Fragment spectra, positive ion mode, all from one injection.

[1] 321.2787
Big peaks, >50%: [321.2796 [C21H37O2+ (precursor)]]
Mid-size peaks, 10-50%: [79.0554 / 81.0701 [C6H9+] / 93.0702 [C7H9+] / 95.0857 [C7H11+] / 113.0600 [C6H9O2+]]
Small peaks, <10%: [81.0332 [C5H5O+] / 82.0744 / 83.0859 [C6H11+] / 87.0437 [C4H7O2+] / 91.0553 [C7H7+] / 97.0646 [C6H9O+] / 97.1023 [C7H13+] / 105.0699 [C8H9+] / 107.0864 [C8H11+] / 109.1017 [C8H13+] / 111.1172 [C8H15+] / 117.0704 [C9H9+] / 119.0854 [C9H11+] / 121.1004 [C9H13+] / 123.1162 [C9H15+] / 131.0896 / 133.1006 [C10H13+] / 134.1042 / 135.1180 [C10H15+] / 137.1288 / 145.1020 [C11H13+] / 147.1162 [C11H15+] / 149.1327 [C11H17+] / 151.1509 / 161.1325 [C12H17+] / 163.1474 [C12H19+] / 175.1471 [C13H19+] / 177.1651 [C13H21+] / 285.2551 / 303.2639]
Result: Ion formula C21H37O2+; adduct and structure open. RT = 338 s

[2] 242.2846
Big peaks, >50%: [242.2836 [C16H36N+ (precursor)]]
Mid-size peaks, 10-50%: [85.1013 [C6H13+]]
Small peaks, <10%: [99.1135 / 113.1312 / 173.1328]
Result: Ion formula C16H36N+; adduct and structure open. Class: Organonitrogen compounds. RT = 397 s

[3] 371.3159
Big peaks, >50%: [129.0547 [C6H9O3+] / 147.0651 [C6H11O4+]]
Mid-size peaks, 10-50%: [101.0602 [C5H9O2+] / 111.0444 [C6H7O2+]]
Small peaks, <10%: [83.0503 / 102.0638 / 113.1333 / 130.0586 / 148.0682 / 241.1781]
Result: [M+H]+ of C22H42O4. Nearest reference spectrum Di(2-ethylhexyl) adipate, CCCCC(CC)COC(=O)CCCCC(=O)OCC(CC)CCCC; the fit is partial, so an isomer is as likely. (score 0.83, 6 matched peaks). RT = 449 s

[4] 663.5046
Big peaks, >50%: [199.1693 [C12H23O2+] / 227.2006 [C14H27O2+]]
Mid-size peaks, 10-50%: [200.1734 / 228.2044]
Result: Ion formula C36H71O10+; adduct and structure open. This ion alone may not settle the call. RT = 453 s

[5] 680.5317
Big peaks, >50%: [199.1693 [C12H23O2+] / 227.2006 [C14H27O2+]]
Mid-size peaks, 10-50%: [228.2036 / 680.5304 [C36H74NO10+ (precursor)]]
Small peaks, <10%: [171.1384 / 200.1726 / 311.2940 [C20H39O2+]]
Result: Ion C36H74NO10+, likely [M+NH4]+ of C36H70O10; structure open. RT = 453 s.
Ranked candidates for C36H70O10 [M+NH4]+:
CCCCCCCCCCCC(=O)OCCOCCOCCOCCOCCOCCOCCOC(=O)CCCCCCCCC, p=0.50
CCCCCCCCCCCCCC(=O)OCCOCCOCCOCCOCCOCCOCCOC(=O)CCCCCCC (in silico), p=0.06
not listed, p=0.44

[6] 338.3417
Big peaks, >50%: [338.3415 [C22H44NO+ (precursor)]]
Mid-size peaks, 10-50%: [81.0719 / 83.0862 [C6H11+] / 95.0859 [C7H11+] / 97.1019 [C7H13+] / 303.3036 [C22H39+ (loss of H2O + NH3)] / 321.3135 [C22H41O+ (loss of NH3)]]
Small peaks, <10%: [85.1015 [C6H13+] / 86.0617 / 93.0704 [C7H9+] / 97.0656 [C6H9O+] / 100.0758 [C5H10NO+] / 107.0856 [C8H11+] / 109.1011 [C8H13+] / 111.0809 [C7H11O+] / 111.1175 [C8H15+] / 114.0907 [C6H12NO+] / 121.1030 / 123.1183 / 125.0965 [C8H13O+] / 125.1342 / 128.1074 [C7H14NO+] / 135.1168 [C10H15+] / 139.1123 [C9H15O+] / 142.1240 / 149.1314 / 151.1502 / 163.1473 [C12H19+] / 170.1523 / 198.1853 [C12H24NO+] / 226.2161 [C14H28NO+] / 240.2303 / 282.2791 [C18H36NO+ (loss of C4H8)] / 296.3316 [C20H42N+ (loss of C2H2O)] / 304.3039 / 322.3183]
Result: Ion C22H44NO+, likely [M+H]+ of C22H43NO; structure open. Class: Fatty Acyls. RT = 458 s

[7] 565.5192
Big peaks, >50%: [265.2514 [C18H33O+]]
Mid-size peaks, 10-50%: [81.0706 [C6H9+] / 95.0863 [C7H11+] / 247.2414 [C18H31+] / 266.2550 / 283.2652 [C18H35O2+]]
Small peaks, <10%: [83.0861 [C6H11+] / 85.1026 / 97.0632 / 97.1011 [C7H13+] / 99.1189 / 109.1019 [C8H13+] / 111.0821 / 111.1178 [C8H15+] / 121.1016 [C9H13+] / 123.1160 / 135.1190 / 139.1112 [C9H15O+] / 149.1328 [C11H17+] / 153.1266 [C10H17O+] / 155.1807 / 157.1199 / 163.1499 / 165.1626 / 167.1423 [C11H19O+] / 171.1400 / 191.1782 / 195.1741 [C13H23O+] / 196.1763 / 199.1704 / 209.1879 / 213.1830 / 227.2013 [C14H27O2+] / 248.2453 / 284.2682 / 529.4902]
Result: Ion formula C36H69O4+; adduct and structure open. RT = 470 s

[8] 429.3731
Big peaks, >50%: [165.0909 [C10H13O2+] / 429.3738 [C29H49O2+ (precursor)]]
Mid-size peaks, 10-50%: [163.1115 [C11H15O+] / 177.0903 [C11H13O2+] / 203.1069 [C13H15O2+] / 205.1222 [C13H17O2+] / 427.3951]
Small peaks, <10%: [77.0093 / 79.0534 [C6H7+] / 81.0686 / 89.0635 / 107.0862 [C8H11+] / 122.0738 / 137.0954 [C9H13O+] / 149.0948 / 149.1272 / 162.1071 / 163.0680 / 166.0914 / 167.0761 / 172.0884 / 173.0962 [C12H13O+] / 173.1307 / 175.0746 [C11H11O2+] / 178.0969 / 191.1030 / 191.1533 / 192.1107 / 206.1259 / 215.1785 / 217.1145 / 229.1588 / 233.1536 [C15H21O2+] / 277.2824 / 289.2178 [C19H29O2+] / 412.3664]
Result: Ion formula C29H49O2+; adduct and structure open. RT = 542 s

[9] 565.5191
Big peaks, >50%: [265.2523 [C18H33O+]]
Mid-size peaks, 10-50%: [81.0715 / 95.0860 [C7H11+] / 97.0994 / 121.1019 [C9H13+] / 247.2397 / 266.2553 / 283.2634 [C18H35O2+]]
Small peaks, <10%: [79.0545 [C6H7+] / 83.0860 [C6H11+] / 85.1021 [C6H13+] / 97.0659 [C6H9O+] / 107.0860 [C8H11+] / 109.1017 [C8H13+] / 111.1168 [C8H15+] / 129.0902 / 135.1140 / 137.1336 [C10H17+] / 139.1143 / 141.1678 / 143.1065 [C8H15O2+] / 149.1325 [C11H17+] / 153.1253 / 165.1613 / 167.1405 / 171.1344 / 177.1631 / 195.1736 [C13H23O+] / 209.1911 [C14H25O+] / 227.2004 [C14H27O2+] / 284.2685 / 310.3132 / 311.2958 / 529.5002 [C36H65O2+ (loss of 2 H2O)] / 530.4997 / 547.5162]
Result: Ion formula C36H69O4+; adduct and structure open. RT = 601 s

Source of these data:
Source: Homo sapiens
Instrument: maXis
Preparation in this study: Fecal swabs extracted in 90% ethanol with sonication, dried and resuspended; reverse-phase C18 UHPLC with water/acetonitrile and 0.1% formic acid, Bruker Impact HD qTOF, data-dependent MS/MS.
Run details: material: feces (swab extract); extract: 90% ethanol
Study: AMG 500 09202016
Tags: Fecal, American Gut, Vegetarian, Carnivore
